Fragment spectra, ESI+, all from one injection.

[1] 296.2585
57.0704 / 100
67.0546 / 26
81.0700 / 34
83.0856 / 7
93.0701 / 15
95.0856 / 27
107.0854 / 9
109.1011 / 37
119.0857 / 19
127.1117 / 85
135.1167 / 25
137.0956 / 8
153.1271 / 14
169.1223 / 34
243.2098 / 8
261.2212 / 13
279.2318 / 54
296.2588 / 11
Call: Ion formula C18H34NO2+; adduct and structure open. (p = 0.99). RT 374 s.
Peak formulas, by exact mass: 57.0704: C4H9+ | 67.0546: C5H7+ | 81.0700: C6H9+ | 83.0856: C6H11+ | 93.0701: C7H9+ | 95.0856: C7H11+ | 107.0854: C8H11+ | 109.1011: C8H13+ | 119.0857: C9H11+ | 127.1117: C8H15O+ | 135.1167: C10H15+ | 137.0956: C9H13O+ | 153.1271: C10H17O+ | 169.1223: C10H17O2+ | 243.2098: C18H27+ | 261.2212: C18H29O+ | 279.2318: C18H31O2+ | 296.2588: C18H34NO2+ (precursor)

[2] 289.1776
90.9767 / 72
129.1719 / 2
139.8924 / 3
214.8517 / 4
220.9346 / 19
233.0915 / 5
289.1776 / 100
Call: No annotation. RT 374 s.

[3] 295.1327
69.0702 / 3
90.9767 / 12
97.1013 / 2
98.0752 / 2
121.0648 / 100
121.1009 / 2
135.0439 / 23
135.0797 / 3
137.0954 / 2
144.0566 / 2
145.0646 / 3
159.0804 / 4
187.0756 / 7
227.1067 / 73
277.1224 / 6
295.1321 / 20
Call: Ion formula C19H19O3+; adduct and structure open. (p = 0.99). RT 377 s.
Peak formulas, by exact mass: 121.0648: C8H9O+ | 135.0439: C8H7O2+ | 187.0756: C12H11O2+ | 227.1067: C15H15O2+ | 277.1224: C19H17O2+ | 295.1321: C19H19O3+ (precursor)

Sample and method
Source given for the study: environmental samples
Instrument: Q Exactive
Preparation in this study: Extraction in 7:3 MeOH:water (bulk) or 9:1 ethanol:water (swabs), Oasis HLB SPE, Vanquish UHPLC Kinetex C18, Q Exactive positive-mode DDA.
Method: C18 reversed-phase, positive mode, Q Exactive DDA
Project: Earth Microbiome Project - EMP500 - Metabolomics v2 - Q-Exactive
